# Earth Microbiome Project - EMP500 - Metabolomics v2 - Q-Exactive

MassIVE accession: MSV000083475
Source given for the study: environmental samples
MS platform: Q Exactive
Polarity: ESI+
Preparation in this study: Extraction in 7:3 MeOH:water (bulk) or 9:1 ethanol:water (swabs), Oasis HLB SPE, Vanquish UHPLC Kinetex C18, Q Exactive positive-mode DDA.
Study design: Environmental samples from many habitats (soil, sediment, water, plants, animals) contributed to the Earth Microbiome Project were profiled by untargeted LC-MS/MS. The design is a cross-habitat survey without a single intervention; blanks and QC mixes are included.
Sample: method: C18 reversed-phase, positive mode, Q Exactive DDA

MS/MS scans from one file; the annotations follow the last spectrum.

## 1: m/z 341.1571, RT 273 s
abundant [above 50% of base peak]: 237.1095 [C11H18NaO4+],341.1571 [C15H26NaO7+ (precursor)]
less abundant [10-50%]: 227.0884 [C9H16NaO5+]
low abundance [below 10%]: 62.9719,98.0604,127.0363 [C4H8NaO3+],145.1017 [C11H13+],220.8994,223.0936 [C10H16NaO4+]
## 2: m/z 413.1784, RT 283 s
abundant [above 50% of base peak]: 413.1784 [C18H30NaO9+ (precursor)]
less abundant [10-50%]: 209.0783 [C9H14NaO4+],213.0740 [C8H14NaO5+],223.0934 [C10H16NaO4+],227.0892 [C9H16NaO5+],309.1316 [C14H22NaO6+],313.1262 [C13H22NaO7+]
low abundance [below 10%]: 55.9207,97.0891,127.0369 [C4H8NaO3+],180.0421 [C9H8O4+•],192.9620 [C4HO9+]
## 3: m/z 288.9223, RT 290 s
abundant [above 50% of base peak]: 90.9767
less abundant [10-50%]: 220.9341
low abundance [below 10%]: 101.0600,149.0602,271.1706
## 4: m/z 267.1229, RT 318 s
abundant [above 50% of base peak]: 107.0491 [C7H7O+]
less abundant [10-50%]: 83.0494 [C5H7O+],155.0315,267.1229 [C14H19O5+ (precursor)]
low abundance [below 10%]: 55.0548 [C4H7+],71.0494 [C4H7O+],101.0597 [C5H9O2+],121.0647 [C8H9O+],159.0808
## 5: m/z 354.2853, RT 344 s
abundant [above 50% of base peak]: 103.0754 [C5H11O2+]
less abundant [10-50%]: 59.0496 [C3H7O+],87.0442 [C4H7O2+]
low abundance [below 10%]: 101.0961,119.0703,163.1335
## 6: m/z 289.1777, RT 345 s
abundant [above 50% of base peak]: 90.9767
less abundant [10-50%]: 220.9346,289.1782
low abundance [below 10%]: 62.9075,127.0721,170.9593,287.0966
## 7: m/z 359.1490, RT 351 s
abundant [above 50% of base peak]: 149.0597 [C9H9O2+ (piece *CCOC(=O)c1ccccc1)]
less abundant [10-50%]: 105.0336 [C7H5O+ benzoyl]
low abundance [below 10%]: 177.8338,208.9945,224.1201
## 8: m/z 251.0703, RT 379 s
abundant [above 50% of base peak]: 167.0856 [C13H11+ (loss of C3O3)],195.0802 [C14H11O+ (loss of C2O2)],223.0754 [C15H11O2+ (loss of CO)]
less abundant [10-50%]: 95.0857,177.0699 [C14H9+ (loss of C2H2O3)],178.0781 [C14H10+•],179.0860 [C14H11+ (loss of C2O3)],233.0599 [C16H9O2+ (loss of H2O)]
low abundance [below 10%]: 67.0545,81.0700,93.0701,107.0855,109.1012,133.0645,141.0907,145.0282,152.0622,165.0702 [C13H9+ (loss of C3H2O3)],194.0723,205.0652 [C15H9O+ (loss of CH2O2)],251.0698 [C16H11O3+ (precursor)]

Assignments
1 (341.1571): Composition C15H26NaO7+; not identified further. Estimated probability 0.95.
2 (413.1784): Likely formula C18H30O9 ([M+Na]+, ion C18H30NaO9+). Estimated probability 0.98.
Candidates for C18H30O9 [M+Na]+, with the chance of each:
- CCOC(=O)CC(C)OC(=O)CC(C)OC(=O)CC(C)OC(=O)CC(C)O (in silico), p=0.19
- none of these, p=0.81
3 (288.9223): Unassigned.
4 (267.1229): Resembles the [M+H-H2O]+ spectrum of Phomopsolid B (CC=C(C)C(=O)OC1C=CC(=O)OC1C=CC(O)C(C)O, m/z 279.1227); the precursor differs by -C. Ion formula C14H19O5+. The link is tentative.
5 (354.2853): Likely formula C17H36O6 ([M+NH4]+, ion C17H40NO6+). Likely class: Organooxygen compounds. Estimated probability 0.95.
Candidates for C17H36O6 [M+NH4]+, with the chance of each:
- CCCCOCCOCCOCOCCOCCOCCCC, p=0.42
- none of these, p=0.58
6 (289.1777): No annotation.
7 (359.1490): Triethylene glycol dibenzoate, O=C(OCCOCCOCCOC(=O)c1ccccc1)c1ccccc1; C20H22O6, [M+H]+. No standard was run.
Candidates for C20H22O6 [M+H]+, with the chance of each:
- Triethylene glycol dibenzoate, O=C(OCCOCCOCCOC(=O)c1ccccc1)c1ccccc1, p=1.00
- none of these, p=0.00
8 (251.0703): Composition C16H11O3+; not identified further. Estimated probability 0.99.
